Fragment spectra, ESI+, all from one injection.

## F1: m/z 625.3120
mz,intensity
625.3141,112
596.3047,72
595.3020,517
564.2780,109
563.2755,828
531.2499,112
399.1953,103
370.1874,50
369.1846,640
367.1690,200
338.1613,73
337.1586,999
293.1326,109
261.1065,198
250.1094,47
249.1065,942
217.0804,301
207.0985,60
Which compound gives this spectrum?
Not annotated. RT = 261 s

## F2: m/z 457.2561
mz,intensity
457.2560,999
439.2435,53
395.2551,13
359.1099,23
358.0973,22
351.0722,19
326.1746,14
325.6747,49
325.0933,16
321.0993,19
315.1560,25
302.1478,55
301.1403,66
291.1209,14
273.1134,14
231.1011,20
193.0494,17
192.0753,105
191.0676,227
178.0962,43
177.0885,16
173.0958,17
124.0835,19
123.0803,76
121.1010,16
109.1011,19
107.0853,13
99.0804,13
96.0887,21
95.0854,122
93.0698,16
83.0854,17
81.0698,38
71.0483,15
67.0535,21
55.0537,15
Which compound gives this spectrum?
C25H38NaO6+; most likely C25H38O6 as [M+Na]+. No structure assigned. RT = 262 s.
Peak assignments: m/z 55.0537 C4H7+; m/z 67.0535 C5H7+; m/z 71.0483 C4H7O+; m/z 81.0698 C6H9+; m/z 83.0854 C6H11+; m/z 93.0698 C7H9+; m/z 95.0854 C7H11+; m/z 99.0804 C6H11O+; m/z 107.0853 C8H11+; m/z 109.1011 C8H13+; m/z 121.1010 C9H13+; m/z 123.0803 C8H11O+; m/z 173.0958 C12H13O+; m/z 177.0885 C9H14NaO2+; m/z 191.0676 C9H12NaO3+; m/z 193.0494 C10H9O4+; m/z 231.1011 C14H15O3+; m/z 301.1403 C16H22NaO4+ (loss of C9H16O2); m/z 302.1478 C16H23NaO4+•; m/z 315.1560 C17H24NaO4+ (loss of C8H14O2); m/z 395.2551 C24H36NaO3+ (loss of CH2O3); m/z 439.2435 C25H36NaO5+ (loss of H2O); m/z 457.2560 C25H38NaO6+ (precursor)

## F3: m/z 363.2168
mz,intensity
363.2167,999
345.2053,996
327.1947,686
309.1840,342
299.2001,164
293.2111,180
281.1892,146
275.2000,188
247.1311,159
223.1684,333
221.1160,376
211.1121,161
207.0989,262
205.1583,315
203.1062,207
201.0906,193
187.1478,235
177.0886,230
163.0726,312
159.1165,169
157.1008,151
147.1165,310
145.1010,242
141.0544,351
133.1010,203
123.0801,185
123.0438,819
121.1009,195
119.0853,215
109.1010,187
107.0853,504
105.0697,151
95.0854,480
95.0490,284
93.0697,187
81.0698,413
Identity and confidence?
C21H31O5+; most likely C21H30O5 as [M+H]+. No structure assigned. Likely class: Prenol lipids. RT = 265 s.
Peak assignments: m/z 81.0698 C6H9+; m/z 93.0697 C7H9+; m/z 95.0490 C6H7O+; m/z 95.0854 C7H11+; m/z 105.0697 C8H9+; m/z 107.0853 C8H11+; m/z 109.1010 C8H13+; m/z 119.0853 C9H11+; m/z 121.1009 C9H13+; m/z 123.0438 C7H7O2+; m/z 123.0801 C8H11O+; m/z 133.1010 C10H13+; m/z 141.0544 C7H9O3+; m/z 145.1010 C11H13+; m/z 147.1165 C11H15+; m/z 157.1008 C12H13+; m/z 159.1165 C12H15+; m/z 187.1478 C14H19+ (loss of C7H12O5); m/z 201.0906 C13H13O2+ (loss of C8H18O3); m/z 203.1062 C13H15O2+ (loss of C8H16O3); m/z 205.1583 C14H21O+ (loss of C7H10O4); m/z 221.1160 C13H17O3+ (loss of C8H14O2); m/z 223.1684 C14H23O2+ (loss of C7H8O3); m/z 275.2000 C18H27O2+ (loss of C3H4O3); m/z 281.1892 C20H25O+ (loss of CH6O4); m/z 293.2111 C18H29O3+ (loss of C3H2O2); m/z 299.2001 C20H27O2+ (loss of CH2O2 + H2O); m/z 309.1840 C21H25O2+ (loss of 3 H2O); m/z 327.1947 C21H27O3+ (loss of 2 H2O); m/z 345.2053 C21H29O4+ (loss of H2O); m/z 363.2167 C21H31O5+ (precursor)
Possible structures for C21H30O5 [M+H]+ (probability): Tricycloalternarene K, CC(CCCC(C)C1=CCC2(C)OC3=C(CC12)C(=O)CCC3O)C(=O)O 0.08; CC(CCCC(C)C1=CCC2(C)OC3=C(CC12)C(=O)C(O)CC3)C(=O)O 0.04; CC(C=O)=CCCC(C)C1=CCC(C)(O)C1CC1=C(O)CCC(O)C1=O 0.03; none of these 0.85

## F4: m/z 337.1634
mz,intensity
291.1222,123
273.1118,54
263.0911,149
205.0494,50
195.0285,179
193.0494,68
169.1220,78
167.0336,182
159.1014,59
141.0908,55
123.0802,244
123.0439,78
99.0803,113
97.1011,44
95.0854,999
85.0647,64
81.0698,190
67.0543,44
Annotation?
Ion formula probably C18H25O6+. RT = 268 s.
Peak assignments: m/z 67.0543 C5H7+; m/z 81.0698 C6H9+; m/z 85.0647 C5H9O+; m/z 95.0854 C7H11+; m/z 97.1011 C7H13+; m/z 99.0803 C6H11O+; m/z 123.0439 C7H7O2+; m/z 123.0802 C8H11O+; m/z 141.0908 C8H13O2+ (loss of C10H12O4); m/z 159.1014 C8H15O3+ (loss of C10H10O3); m/z 167.0336 C8H7O4+ (loss of C10H18O2); m/z 169.1220 C10H17O2+ (loss of C8H8O4); m/z 193.0494 C10H9O4+ (loss of C8H16O2); m/z 195.0285 C9H7O5+ (loss of C9H18O); m/z 205.0494 C11H9O4+ (loss of C7H16O2); m/z 263.0911 C14H15O5+ (loss of C4H10O); m/z 273.1118 C16H17O4+ (loss of C2H8O2); m/z 291.1222 C16H19O5+ (loss of C2H6O)

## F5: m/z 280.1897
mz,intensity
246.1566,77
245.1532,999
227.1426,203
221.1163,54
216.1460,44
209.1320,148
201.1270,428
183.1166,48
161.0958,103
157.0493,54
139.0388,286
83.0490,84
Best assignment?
C16H26NO3+; most likely C16H22O3 as [M+NH4]+. No structure assigned. RT = 266 s.
Peak assignments: m/z 83.0490 C5H7O+ (loss of C11H19NO2); m/z 139.0388 C7H7O3+ (loss of C9H19N); m/z 161.0958 C11H13O+ (loss of C5H13NO2); m/z 183.1166 C14H15+ (loss of C2H11NO3); m/z 201.1270 C14H17O+ (loss of C2H9NO2); m/z 209.1320 C16H17+ (loss of H9NO3); m/z 221.1163 C13H17O3+ (loss of C3H9N); m/z 227.1426 C16H19O+ (loss of 2 H2O + NH3); m/z 245.1532 C16H21O2+ (loss of H2O + NH3)

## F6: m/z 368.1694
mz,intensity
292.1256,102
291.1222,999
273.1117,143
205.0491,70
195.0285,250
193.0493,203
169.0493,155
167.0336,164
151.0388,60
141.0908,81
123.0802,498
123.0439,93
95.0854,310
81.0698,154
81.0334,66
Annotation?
C18H26NO7+; most likely C18H22O7 as [M+NH4]+. No structure assigned. RT = 267 s.
Peak assignments: m/z 81.0334 C5H5O+; m/z 81.0698 C6H9+; m/z 95.0854 C7H11+; m/z 123.0439 C7H7O2+; m/z 123.0802 C8H11O+; m/z 141.0908 C8H13O2+; m/z 151.0388 C8H7O3+; m/z 167.0336 C8H7O4+; m/z 169.0493 C8H9O4+ (loss of C10H17NO3); m/z 193.0493 C10H9O4+ (loss of C8H17NO3); m/z 195.0285 C9H7O5+ (loss of C9H19NO2); m/z 205.0491 C11H9O4+ (loss of C7H17NO3); m/z 273.1117 C16H17O4+ (loss of C2H9NO3); m/z 291.1222 C16H19O5+ (loss of C2H7NO2)
Possible structures for C18H22O7 [M+NH4]+ (probability): CC(=O)OC1CCCC(C)OC(=O)Cc2cc(O)cc(O)c2C(=O)C1 (in silico) 0.15; Alterchromanone A, CC(=O)OC(C)CCCC1CC(=O)c2c(CC(=O)O)cc(O)cc2O1 0.06; none of these 0.79

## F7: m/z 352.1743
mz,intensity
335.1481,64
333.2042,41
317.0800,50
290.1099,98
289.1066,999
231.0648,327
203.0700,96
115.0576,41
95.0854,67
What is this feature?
C18H26NO6+; most likely C18H22O6 as [M+NH4]+. No structure assigned. RT = 260 s.
Peak assignments: m/z 95.0854 C7H11+; m/z 203.0700 C12H11O3+ (loss of C6H15NO3); m/z 289.1066 C16H17O5+ (loss of C2H9NO); m/z 335.1481 C18H23O6+ (loss of NH3)

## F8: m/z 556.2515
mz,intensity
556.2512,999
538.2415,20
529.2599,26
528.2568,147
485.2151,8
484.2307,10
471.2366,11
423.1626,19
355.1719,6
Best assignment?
C29H35N5NaO5+; most likely C29H35N5O5 as [M+Na]+. No structure assigned. Likely class: Carboxylic acids and derivatives. RT = 266 s.
Peak assignments: m/z 423.1626 C20H24N4NaO5+ (loss of C9H11N); m/z 471.2366 C26H32N4NaO3+ (loss of C3H3NO2); m/z 484.2307 C26H31N5NaO3+ (loss of C3H4O2); m/z 485.2151 C26H30N4NaO4+ (loss of C3H5NO); m/z 528.2568 C28H35N5NaO4+ (loss of CO); m/z 538.2415 C29H33N5NaO4+ (loss of H2O); m/z 556.2512 C29H35N5NaO5+ (precursor)

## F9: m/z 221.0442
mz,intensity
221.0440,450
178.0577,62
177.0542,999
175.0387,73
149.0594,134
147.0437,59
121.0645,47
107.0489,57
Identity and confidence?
Composition C11H9O5+; not identified further. RT = 267 s.
Peak assignments: m/z 107.0489 C7H7O+ (loss of C4H2O4); m/z 121.0645 C8H9O+ (loss of C3O4); m/z 147.0437 C9H7O2+ (loss of C2H2O3); m/z 149.0594 C9H9O2+ (loss of C2O3); m/z 175.0387 C10H7O3+ (loss of CH2O2); m/z 177.0542 C10H9O3+ (loss of CO2); m/z 221.0440 C11H9O5+ (precursor)

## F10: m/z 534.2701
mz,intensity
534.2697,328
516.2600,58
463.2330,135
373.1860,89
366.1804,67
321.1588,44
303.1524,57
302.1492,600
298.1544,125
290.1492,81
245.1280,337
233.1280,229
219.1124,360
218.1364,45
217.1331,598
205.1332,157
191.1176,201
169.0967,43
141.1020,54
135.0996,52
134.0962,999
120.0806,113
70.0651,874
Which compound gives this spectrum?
C29H36N5O5+; most likely C29H35N5O5 as [M+H]+. No structure assigned. Likely class: Carboxylic acids and derivatives. RT = 264 s.
Peak assignments: m/z 70.0651 C4H8N+; m/z 120.0806 C8H10N+; m/z 134.0962 C9H12N+; m/z 141.1020 C7H13N2O+; m/z 169.0967 C8H13N2O2+; m/z 191.1176 C11H15N2O+; m/z 205.1332 C12H17N2O+; m/z 217.1331 C13H17N2O+; m/z 219.1124 C12H15N2O2+; m/z 233.1280 C13H17N2O2+; m/z 245.1280 C14H17N2O2+; m/z 290.1492 C15H20N3O3+; m/z 298.1544 C17H20N3O2+; m/z 302.1492 C16H20N3O3+; m/z 321.1588 C20H21N2O2+; m/z 366.1804 C21H24N3O3+ (loss of C8H12N2O2); m/z 373.1860 C19H25N4O4+ (loss of C10H11NO); m/z 463.2330 C26H31N4O4+ (loss of C3H5NO); m/z 516.2600 C29H34N5O4+ (loss of H2O); m/z 534.2697 C29H36N5O5+ (precursor)
Possible structures for C29H35N5O5 [M+H]+ (probability): CC1NC(=O)C(Cc2ccccc2)N(C)C(=O)CNC(=O)C(Cc2ccccc2)NC(=O)C2CCCN2C1=O (in silico) 0.20; none of these 0.80

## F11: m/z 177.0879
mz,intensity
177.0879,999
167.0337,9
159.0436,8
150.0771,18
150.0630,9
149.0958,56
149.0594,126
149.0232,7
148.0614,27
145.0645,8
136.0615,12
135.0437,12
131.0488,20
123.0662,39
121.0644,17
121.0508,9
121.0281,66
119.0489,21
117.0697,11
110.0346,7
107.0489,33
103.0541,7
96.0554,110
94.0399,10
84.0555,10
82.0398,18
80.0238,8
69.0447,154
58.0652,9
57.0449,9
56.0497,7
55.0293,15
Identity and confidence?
Composition C7H9N6+; not identified further. RT = 262 s.
Peak assignments: m/z 55.0293 C2H3N2+ (loss of C5H6N4); m/z 56.0497 C3H6N+ (loss of C4H3N5); m/z 57.0449 C2H5N2+ (loss of C5H4N4); m/z 69.0447 C3H5N2+ (loss of C4H4N4); m/z 80.0238 C3H2N3+ (loss of C4H7N3); m/z 82.0398 C3H4N3+ (loss of C4H5N3); m/z 84.0555 C3H6N3+ (loss of C4H3N3); m/z 94.0399 C4H4N3+ (loss of C3H5N3); m/z 96.0554 C4H6N3+ (loss of C3H3N3); m/z 121.0508 C5H5N4+ (loss of C2H4N2); m/z 123.0662 C5H7N4+ (loss of C2H2N2); m/z 136.0615 C5H6N5+ (loss of C2H3N); m/z 148.0614 C6H6N5+ (loss of CH3N); m/z 150.0771 C6H8N5+ (loss of HCN); m/z 177.0879 C7H9N6+ (precursor)

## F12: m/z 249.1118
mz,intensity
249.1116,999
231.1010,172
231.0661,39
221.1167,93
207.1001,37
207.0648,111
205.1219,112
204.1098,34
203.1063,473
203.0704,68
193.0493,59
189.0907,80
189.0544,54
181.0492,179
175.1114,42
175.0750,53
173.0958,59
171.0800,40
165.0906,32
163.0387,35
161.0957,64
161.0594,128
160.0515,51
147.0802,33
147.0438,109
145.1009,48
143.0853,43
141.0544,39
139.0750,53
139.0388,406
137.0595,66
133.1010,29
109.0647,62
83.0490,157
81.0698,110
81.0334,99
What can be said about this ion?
C14H17O4+; most likely C14H16O4 as [M+H]+. No structure assigned. RT = 265 s.
Peak assignments: m/z 81.0334 C5H5O+ (loss of C9H12O3); m/z 81.0698 C6H9+ (loss of C8H8O4); m/z 83.0490 C5H7O+ (loss of C9H10O3); m/z 109.0647 C7H9O+ (loss of C7H8O3); m/z 133.1010 C10H13+ (loss of C4H4O4); m/z 137.0595 C8H9O2+ (loss of C6H8O2); m/z 139.0388 C7H7O3+ (loss of C7H10O); m/z 139.0750 C8H11O2+ (loss of C6H6O2); m/z 141.0544 C7H9O3+ (loss of C7H8O); m/z 143.0853 C11H11+ (loss of C3H6O4); m/z 145.1009 C11H13+ (loss of C3H4O4); m/z 147.0438 C9H7O2+ (loss of C5H10O2); m/z 147.0802 C10H11O+ (loss of C4H6O3); m/z 160.0515 C10H8O2+•; m/z 161.0594 C10H9O2+ (loss of C4H8O2); m/z 161.0957 C11H13O+ (loss of C3H4O3); m/z 163.0387 C9H7O3+ (loss of C5H10O); m/z 165.0906 C10H13O2+ (loss of C4H4O2); m/z 171.0800 C12H11O+ (loss of C2H6O3); m/z 173.0958 C12H13O+ (loss of C2H4O3); m/z 175.0750 C11H11O2+ (loss of C3H6O2); m/z 175.1114 C12H15O+ (loss of C2H2O3); m/z 181.0492 C9H9O4+ (loss of C5H8); m/z 189.0544 C11H9O3+ (loss of C3H8O); m/z 189.0907 C12H13O2+ (loss of C2H4O2); m/z 193.0493 C10H9O4+ (loss of C4H8); m/z 203.0704 C12H11O3+ (loss of C2H6O); m/z 203.1063 C13H15O2+ (loss of CH2O2); m/z 205.1219 C13H17O2+ (loss of CO2); m/z 207.0648 C11H11O4+ (loss of C3H6); m/z 221.1167 C13H17O3+ (loss of CO); m/z 231.1010 C14H15O3+ (loss of H2O); m/z 249.1116 C14H17O4+ (precursor)

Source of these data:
Source: Alternaria
MS platform: Q Exactive
Study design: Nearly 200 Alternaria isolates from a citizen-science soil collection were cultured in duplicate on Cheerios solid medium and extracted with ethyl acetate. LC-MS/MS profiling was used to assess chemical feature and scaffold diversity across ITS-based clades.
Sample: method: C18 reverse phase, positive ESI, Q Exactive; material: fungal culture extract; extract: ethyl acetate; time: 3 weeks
Project: Chemical and Genetic Fungal Diversity
Keywords: LCMS, ALTERNARIA
